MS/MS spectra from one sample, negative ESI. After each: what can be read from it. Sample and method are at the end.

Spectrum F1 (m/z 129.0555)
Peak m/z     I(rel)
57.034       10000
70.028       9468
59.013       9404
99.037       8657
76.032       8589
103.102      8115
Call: Ion formula C6H9O3-; adduct and structure open. RT = 9.6 min Energy setting: 35.
Fragment ions: 57.034 C3H5O- (loss of C3H4O2); 59.013 C2H3O2- (loss of C4H6O); 76.032 C6H4-•

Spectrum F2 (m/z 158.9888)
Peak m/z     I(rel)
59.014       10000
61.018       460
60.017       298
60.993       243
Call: Not annotated. RT = 11.8 min Energy setting: 35.

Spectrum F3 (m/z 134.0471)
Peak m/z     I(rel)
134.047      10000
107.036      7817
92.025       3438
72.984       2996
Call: Ion formula C5H4N5-; adduct and structure open. RT = 12.4 min Energy setting: 35.
Fragment ions: 92.025 C4H2N3- (loss of CH2N2); 107.036 C4H3N4- (loss of HCN); 134.047 precursor

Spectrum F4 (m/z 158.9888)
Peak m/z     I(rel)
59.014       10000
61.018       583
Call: Not annotated. RT = 13.9 min Energy setting: 35.

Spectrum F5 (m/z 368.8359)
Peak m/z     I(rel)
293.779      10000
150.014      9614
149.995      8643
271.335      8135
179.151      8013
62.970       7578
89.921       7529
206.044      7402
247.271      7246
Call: Not annotated. RT = 14.0 min Energy setting: 35.

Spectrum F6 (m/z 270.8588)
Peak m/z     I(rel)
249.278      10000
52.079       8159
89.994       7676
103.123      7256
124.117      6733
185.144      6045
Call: No annotation. RT = 16.1 min Energy setting: 35.

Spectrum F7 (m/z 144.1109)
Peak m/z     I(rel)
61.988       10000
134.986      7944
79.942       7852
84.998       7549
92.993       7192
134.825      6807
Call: Unknown. RT = 17.0 min Energy setting: 35.

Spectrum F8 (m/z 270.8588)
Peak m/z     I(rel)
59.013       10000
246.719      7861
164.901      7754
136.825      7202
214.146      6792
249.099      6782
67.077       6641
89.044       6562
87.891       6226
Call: Not annotated. RT = 17.1 min Energy setting: 35.

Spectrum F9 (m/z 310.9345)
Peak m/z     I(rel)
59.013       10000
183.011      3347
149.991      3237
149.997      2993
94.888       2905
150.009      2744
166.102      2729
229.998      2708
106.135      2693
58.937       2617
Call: Unknown. RT = 17.9 min Energy setting: 35.

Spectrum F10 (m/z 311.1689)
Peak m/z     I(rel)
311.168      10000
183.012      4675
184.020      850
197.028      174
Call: Ion C17H27O3S-, likely [M-H]- of C17H28O3S; structure open. RT = 19.4 min Energy setting: 35.
Chance of each structure for C17H28O3S [M-H]-: 4-undecan-3-ylbenzenesulfonic acid, CCCCCCCCC(CC)c1ccc(S(=O)(=O)O)cc1: 0.13; 4-undecan-6-ylbenzenesulfonic acid, CCCCCC(CCCCC)c1ccc(S(=O)(=O)O)cc1: 0.11; C11-LAS, CCCCCCC(CCCC)c1ccc(S(=O)(=O)O)cc1: 0.07; 4-undecan-2-ylbenzenesulfonic acid, CCCCCCCCCC(C)c1ccc(S(=O)(=O)O)cc1: 0.07; not listed: 0.62
Fragment ions: 183.012 C8H7O3S-; 184.020 C8H8O3S-•; 311.168 precursor

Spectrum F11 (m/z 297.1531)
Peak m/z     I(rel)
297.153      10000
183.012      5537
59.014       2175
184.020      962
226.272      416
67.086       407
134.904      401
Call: Ion C16H25O3S-, likely [M-H]- of C16H26O3S; structure open. Class: Benzene and substituted derivatives. RT = 19.5 min Energy setting: 35.
Chance of each structure for C16H26O3S [M-H]-: 4-decan-2-ylbenzenesulfonic acid, CCCCCCCCC(C)c1ccc(S(=O)(=O)O)cc1: 0.09; 4-decan-3-ylbenzenesulfonic acid, CCCCCCCC(CC)c1ccc(S(=O)(=O)O)cc1: 0.06; not listed: 0.85
Fragment ions: 59.014 C2H3O2-; 183.012 C8H7O3S-; 184.020 C8H8O3S-•; 297.153 precursor

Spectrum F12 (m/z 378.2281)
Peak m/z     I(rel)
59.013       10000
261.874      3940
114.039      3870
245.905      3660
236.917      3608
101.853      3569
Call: Unknown. RT = 19.9 min Energy setting: 35.

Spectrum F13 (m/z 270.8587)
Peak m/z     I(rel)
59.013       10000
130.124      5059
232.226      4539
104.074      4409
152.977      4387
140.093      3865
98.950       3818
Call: Unknown. RT = 20.2 min Energy setting: 35.

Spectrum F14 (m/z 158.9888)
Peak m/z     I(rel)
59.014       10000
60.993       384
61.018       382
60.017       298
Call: No annotation. RT = 21.5 min Energy setting: 35.

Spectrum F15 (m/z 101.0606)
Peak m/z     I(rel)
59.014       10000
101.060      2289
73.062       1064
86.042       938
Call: Ion formula C5H9O2-; adduct and structure open. RT = 22.8 min Energy setting: 35.
Fragment ions: 59.014 C2H3O2- (loss of C3H6); 101.060 precursor

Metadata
Species: Vibrio cholerae
MS platform: Thermo Fusion Orbitrap
Method: hilic neg
Strain: N16961 background
Material: bacterial cells
This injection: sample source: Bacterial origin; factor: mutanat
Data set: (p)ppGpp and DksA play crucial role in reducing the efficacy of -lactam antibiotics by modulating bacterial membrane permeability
